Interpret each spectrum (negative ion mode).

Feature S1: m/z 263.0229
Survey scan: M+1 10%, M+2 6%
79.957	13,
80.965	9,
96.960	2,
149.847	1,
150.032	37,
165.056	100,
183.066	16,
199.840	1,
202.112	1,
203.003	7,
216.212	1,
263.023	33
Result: Ion C9H11O7S-, likely [M-H]- of C9H12O7S; structure open. Estimated probability 0.99. Eluted at 4.5 min.
Candidates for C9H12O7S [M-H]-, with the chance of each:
COc1cc(C(O)CO)ccc1OS(=O)(=O)O: 0.43
3-methoxy-4-hydroxyphenylglycol sulfate, COc1cc(C(CO)OS(=O)(=O)O)ccc1O: 0.17
other: 0.40
Peak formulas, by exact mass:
m/z 263.023 C9H11O7S- precursor
m/z 203.003 C7H7O5S-
m/z 183.066 C9H11O4-
m/z 165.056 C9H9O3-
m/z 150.032 C8H6O3-•
m/z 80.965 HO3S-

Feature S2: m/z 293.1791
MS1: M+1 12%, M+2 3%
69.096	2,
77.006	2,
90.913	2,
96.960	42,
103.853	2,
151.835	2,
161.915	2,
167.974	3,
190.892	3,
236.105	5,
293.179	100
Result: Ion C14H29O4S-, likely [M-H]- of C14H30O4S; structure open. Class: Organic sulfuric acids and derivatives. Estimated probability 0.96. Eluted at 2.9 min.
Candidates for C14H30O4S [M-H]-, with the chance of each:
sodium-tetradecyl-sulfate, CCCCC(CC)CCC(CC(C)C)OS(=O)(=O)O: 0.42
Myristyl sulfate, CCCCCCCCCCCCCCOS(=O)(=O)O: 0.17
tetradecan-6-yl hydrogen sulfate, CCCCCCCCC(CCCCC)OS(=O)(=O)O: 0.05
tetradecan-7-yl hydrogen sulfate, CCCCCCCC(CCCCCC)OS(=O)(=O)O: 0.04
7-methyltridecyl hydrogen sulfate, CCCCCCC(C)CCCCCCOS(=O)(=O)O: 0.04
other: 0.28
Peak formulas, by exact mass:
m/z 293.179 C14H29O4S- precursor
m/z 96.960 HO4S-
m/z 77.006 C2H5OS-

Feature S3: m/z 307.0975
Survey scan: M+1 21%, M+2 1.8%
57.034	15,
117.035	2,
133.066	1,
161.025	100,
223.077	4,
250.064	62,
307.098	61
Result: The ion is C19H15O4-. Estimated probability 1.00. Eluted at 3.1 min.
Peak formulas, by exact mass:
m/z 307.098 C19H15O4- precursor
m/z 250.064 C16H10O3-•
m/z 223.077 C15H11O2-
m/z 161.025 C9H5O3-
m/z 57.034 C3H5O-

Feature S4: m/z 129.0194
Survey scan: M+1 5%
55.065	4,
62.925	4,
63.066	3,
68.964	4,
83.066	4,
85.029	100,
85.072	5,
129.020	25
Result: Ion C5H5O4-, likely [M-H]- of C5H6O4; structure open. Estimated probability 0.96. Eluted at 3.2 min.
Candidates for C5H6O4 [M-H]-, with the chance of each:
Itaconic acid, C=C(CC(=O)O)C(=O)O: 0.30
3-(oxiran-2-yl)-3-oxopropanoic acid, O=C(O)CC(=O)C1CO1: 0.10
other: 0.60
Peak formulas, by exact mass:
m/z 129.020 C5H5O4- precursor
m/z 85.029 C4H5O2-

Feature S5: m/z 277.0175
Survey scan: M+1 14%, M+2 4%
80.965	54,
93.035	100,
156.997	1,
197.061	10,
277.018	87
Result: Ion C13H9O5S-, likely [M-H]- of C13H10O5S; structure open. Estimated probability 0.96. Eluted at 2.6 min.
Candidates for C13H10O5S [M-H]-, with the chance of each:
2-phenoxycarbonylbenzenesulfonic acid, O=C(Oc1ccccc1)c1ccccc1S(=O)(=O)O: 0.25
2-(2-hydroxybenzoyl)benzenesulfonic acid, O=C(c1ccccc1O)c1ccccc1S(=O)(=O)O: 0.19
O=C(c1ccc(O)cc1)c1ccccc1S(=O)(=O)O (in silico): 0.04
other: 0.52
Peak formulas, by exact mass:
m/z 277.018 C13H9O5S- precursor
m/z 197.061 C13H9O2-
m/z 93.035 C6H5O-
m/z 80.965 HO3S-

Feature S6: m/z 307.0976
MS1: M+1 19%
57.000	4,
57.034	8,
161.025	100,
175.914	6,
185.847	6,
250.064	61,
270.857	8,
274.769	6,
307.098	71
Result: Ion C19H15O4-, likely [M-H]- of C19H16O4; structure open. Class: Coumarins and derivatives. Estimated probability 0.99. Eluted at 5.0 min.
Peak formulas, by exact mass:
m/z 307.098 C19H15O4- precursor
m/z 250.064 C16H10O3-•
m/z 161.025 C9H5O3-
m/z 57.034 C3H5O-

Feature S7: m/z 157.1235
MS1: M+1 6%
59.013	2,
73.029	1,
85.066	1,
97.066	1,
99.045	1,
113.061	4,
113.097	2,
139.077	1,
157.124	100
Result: Ion C9H17O2-, likely [M-H]- of C9H18O2; structure open. Estimated probability 0.99. Eluted at 5.2 min.
Candidates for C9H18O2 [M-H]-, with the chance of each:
Perlargonic acid, CCCCCCCCC(=O)O: 0.06
3,4,5-trimethylhexanoic acid, CC(C)C(C)C(C)CC(=O)O: 0.05
2-ethylheptanoic acid, CCCCCC(CC)C(=O)O: 0.05
4-methyl-3-propan-2-ylpentanoic acid, CC(C)C(CC(=O)O)C(C)C: 0.04
3,5,5-trimethyl-hexanoic acid, CC(CC(=O)O)CC(C)(C)C: 0.04
other: 0.76
Peak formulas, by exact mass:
m/z 157.124 C9H17O2- precursor
m/z 113.097 C7H13O-
m/z 113.061 C6H9O2-
m/z 99.045 C5H7O2-
m/z 97.066 C6H9O-
m/z 85.066 C5H9O-
m/z 73.029 C3H5O2-
m/z 59.013 C2H3O2-

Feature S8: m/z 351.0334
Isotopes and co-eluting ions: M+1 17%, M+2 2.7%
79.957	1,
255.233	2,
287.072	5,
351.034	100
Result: Ion C19H11O5S-, likely [M-H]- of C19H12O5S; structure open. Estimated probability 0.96. Eluted at 5.0 min.
Candidates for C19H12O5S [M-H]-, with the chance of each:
2-(3-oxoxanthen-9-yl)benzenesulfonic acid, O=c1ccc2c(-c3ccccc3S(=O)(=O)O)c3ccccc3oc-2c1: 0.26
O=S1(=O)OC2(c3ccccc3Oc3cc(O)ccc32)c2ccccc21 (in silico): 0.04
2-(dibenzofuran-2-carbonyl)benzenesulfonic acid, O=C(c1ccc2oc3ccccc3c2c1)c1ccccc1S(=O)(=O)O: 0.04
other: 0.66
Peak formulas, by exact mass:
m/z 351.034 C19H11O5S- precursor
m/z 287.072 C19H11O3-

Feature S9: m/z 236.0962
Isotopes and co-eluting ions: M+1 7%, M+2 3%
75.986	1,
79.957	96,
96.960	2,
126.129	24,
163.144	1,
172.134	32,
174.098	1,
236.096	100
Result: Ion C9H18NO4S-, likely [M-H]- of C9H19NO4S; structure open. Estimated probability 0.99. Eluted at 2.6 min.
Candidates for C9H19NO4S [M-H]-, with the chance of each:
(dibutylamino)-oxomethanesulfonic acid, CCCCN(CCCC)C(=O)S(=O)(=O)O: 0.11
other: 0.89
Peak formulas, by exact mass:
m/z 236.096 C9H18NO4S- precursor
m/z 172.134 C9H18NO2-
m/z 126.129 C8H16N-

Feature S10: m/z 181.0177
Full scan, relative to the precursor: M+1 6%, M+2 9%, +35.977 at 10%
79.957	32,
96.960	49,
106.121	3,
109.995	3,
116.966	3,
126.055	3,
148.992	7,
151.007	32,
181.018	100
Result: Ion C5H9O5S-, likely [M-H]- of C5H10O5S; structure open. Class: Organic sulfuric acids and derivatives. Estimated probability 0.99. Eluted at 2.8 min.
Candidates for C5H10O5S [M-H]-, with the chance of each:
CC1(COS(=O)(=O)O)COC1 (in silico): 0.11
(5-methyl-2,2-dioxo-1,3,2-dioxathian-5-yl)methanol, CC1(CO)COS(=O)(=O)OC1: 0.07
other: 0.82
Peak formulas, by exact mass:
m/z 181.018 C5H9O5S- precursor
m/z 151.007 C4H7O4S-
m/z 148.992 C4H5O4S-
m/z 96.960 HO4S-

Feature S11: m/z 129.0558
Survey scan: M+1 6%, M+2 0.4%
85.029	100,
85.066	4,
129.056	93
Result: The ion is C6H9O3-. Estimated probability 1.00. Eluted at 5.2 min.
Peak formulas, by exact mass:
m/z 129.056 C6H9O3- precursor
m/z 85.029 C4H5O2-

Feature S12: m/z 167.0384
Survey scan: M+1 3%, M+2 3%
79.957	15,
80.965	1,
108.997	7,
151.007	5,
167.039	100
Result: Ion C5H11O4S-, likely [M-H]- of C5H12O4S; structure open. Estimated probability 0.96. Eluted at 4.6 min.
Candidates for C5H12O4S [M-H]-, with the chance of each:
3-hydroxy-3-methylbutane-1-sulfonic acid, CC(C)(O)CCS(=O)(=O)O: 0.12
3-hydroxy-3-methylbutane-2-sulfonic acid, CC(C(C)(C)O)S(=O)(=O)O: 0.11
3-hydroxypentane-2-sulfonic acid, CCC(O)C(C)S(=O)(=O)O: 0.04
other: 0.73
Peak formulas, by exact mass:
m/z 167.039 C5H11O4S- precursor
m/z 151.007 C4H7O4S-
m/z 108.997 C2H5O3S-
m/z 80.965 HO3S-

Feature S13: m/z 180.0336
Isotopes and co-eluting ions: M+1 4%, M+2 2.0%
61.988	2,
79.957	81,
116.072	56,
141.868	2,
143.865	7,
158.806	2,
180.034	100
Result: Ion C5H10NO4S-, likely [M-H]- of C5H11NO4S; structure open. Estimated probability 0.99. Eluted at 4.4 min.
Candidates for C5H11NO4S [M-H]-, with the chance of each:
CC(C)C(N)C(=O)S(=O)(=O)O (in silico): 0.14
diethylamino(oxo)methanesulfonic acid, CCN(CC)C(=O)S(=O)(=O)O: 0.13
Acamprosate, CC(=O)NCCCS(=O)(=O)O: 0.04
other: 0.69
Peak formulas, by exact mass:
m/z 180.034 C5H10NO4S- precursor
m/z 116.072 C5H10NO2-

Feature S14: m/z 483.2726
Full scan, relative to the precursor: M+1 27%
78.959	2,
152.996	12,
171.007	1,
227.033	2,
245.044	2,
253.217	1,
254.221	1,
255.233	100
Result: Level 3: LPG 16:0 | C22H45O9P | [M-H]-. Eluted at 5.3 min.
Peak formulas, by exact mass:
m/z 255.233 C16H31O2-
m/z 152.996 C3H6O5P-

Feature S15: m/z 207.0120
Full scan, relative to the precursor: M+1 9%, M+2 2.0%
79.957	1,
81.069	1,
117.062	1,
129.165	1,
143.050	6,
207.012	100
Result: Ion C10H7O3S-, likely [M-H]- of C10H8O3S; structure open. Estimated probability 0.99. Eluted at 4.4 min.
Candidates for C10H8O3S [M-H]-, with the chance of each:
2-Naphthalenesulfonic acid, O=S(=O)(O)c1ccc2ccccc2c1: 0.48
1-naphthalenesulfonate, O=S(=O)(O)c1cccc2ccccc12: 0.34
other: 0.18
Peak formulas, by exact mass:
m/z 207.012 C10H7O3S- precursor
m/z 143.050 C10H7O-

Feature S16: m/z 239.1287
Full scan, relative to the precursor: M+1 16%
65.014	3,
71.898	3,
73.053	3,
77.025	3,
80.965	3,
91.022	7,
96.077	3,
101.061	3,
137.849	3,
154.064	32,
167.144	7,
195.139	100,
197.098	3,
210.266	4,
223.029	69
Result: Ion C13H19O4-, likely [M-H]- of C13H20O4; structure open. Estimated probability 0.97. Eluted at 4.2 min.
Candidates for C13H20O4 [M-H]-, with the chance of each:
CC(C)CC(=O)C1=C(O)C(CC(C)C)OC1=O: 0.20
other: 0.80
Peak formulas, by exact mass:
m/z 195.139 C12H19O2-
m/z 167.144 C11H19O-
m/z 154.064 C8H10O3-•

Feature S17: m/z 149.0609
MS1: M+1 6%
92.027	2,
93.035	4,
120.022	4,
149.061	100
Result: Ion C9H9O2-, likely [M-H]- of C9H10O2; structure open. Estimated probability 0.90. Eluted at 4.6 min.
Candidates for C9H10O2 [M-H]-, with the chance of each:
4'-Hydroxypropiophenone, CCC(=O)c1ccc(O)cc1: 0.21
2-[(Z)-1-hydroxyprop-1-enyl]phenol, CC=C(O)c1ccccc1O: 0.14
other: 0.65
Peak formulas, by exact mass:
m/z 149.061 C9H9O2- precursor
m/z 120.022 C7H4O2-•
m/z 93.035 C6H5O-
m/z 92.027 C6H4O-•

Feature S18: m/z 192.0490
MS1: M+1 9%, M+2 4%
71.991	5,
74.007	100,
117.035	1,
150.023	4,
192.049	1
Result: Ion C10H10NOS-, likely [M-H]- of C10H11NOS; structure open. Class: Benzene and substituted derivatives. Estimated probability 0.97. Eluted at 5.2 min.
Candidates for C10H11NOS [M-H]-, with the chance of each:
N-ethanethioyl-2-phenylacetamide, CC(=S)NC(=O)Cc1ccccc1: 0.20
O=C(Cc1ccccc1)NC=CS (in silico): 0.10
other: 0.70
Peak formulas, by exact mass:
m/z 192.049 C10H10NOS- precursor
m/z 74.007 C2H4NS-
m/z 71.991 C2H2NS-

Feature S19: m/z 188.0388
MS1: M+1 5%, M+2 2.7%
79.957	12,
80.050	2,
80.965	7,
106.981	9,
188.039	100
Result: Ion C7H10NO3S-, likely [M-H]- of C7H11NO3S; structure open. Estimated probability 0.99. Eluted at 4.6 min.
Candidates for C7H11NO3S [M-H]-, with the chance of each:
O=S(=O)(O)CCN1C=CC=CC1: 0.23
other: 0.77
Peak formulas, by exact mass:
m/z 188.039 C7H10NO3S- precursor
m/z 106.981 C2H3O3S-
m/z 80.965 HO3S-
m/z 80.050 C5H6N-

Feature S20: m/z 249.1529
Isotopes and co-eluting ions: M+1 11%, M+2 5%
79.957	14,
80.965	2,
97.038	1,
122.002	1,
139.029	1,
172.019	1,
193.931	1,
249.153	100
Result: Ion C12H25O3S-, likely [M-H]- of C12H26O3S; structure open. Class: Organic sulfonic acids and derivatives. Estimated probability 0.95. Eluted at 4.6 min.
Candidates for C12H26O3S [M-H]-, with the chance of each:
1-dodecanesulfonic acid, CCCCCCCCCCCCS(=O)(=O)O: 0.46
10-methylundecane-1-sulfonic acid, CC(C)CCCCCCCCCS(=O)(=O)O: 0.07
2-ethyldecane-1-sulfonic acid, CCCCCCCCC(CC)CS(=O)(=O)O: 0.07
2-methylundecane-1-sulfonic acid, CCCCCCCCCC(C)CS(=O)(=O)O: 0.06
2-butyloctane-1-sulfonic acid, CCCCCCC(CCCC)CS(=O)(=O)O: 0.03
other: 0.31
Peak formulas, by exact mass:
m/z 249.153 C12H25O3S- precursor
m/z 80.965 HO3S-

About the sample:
Organism: Mus musculus
Instrument: Thermo Exactive Plus Orbitrap
Time: 9 h
Genotype: wild type
Method: HILIC, negative mode
Treatment: LPS
Material: bone marrow-derived macrophages
This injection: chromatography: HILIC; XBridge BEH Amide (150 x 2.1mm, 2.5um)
Dataset: Innate immune and metabolic signaling retain damaged mitochondria at cell membranes for mitoxyperilysis
Accession: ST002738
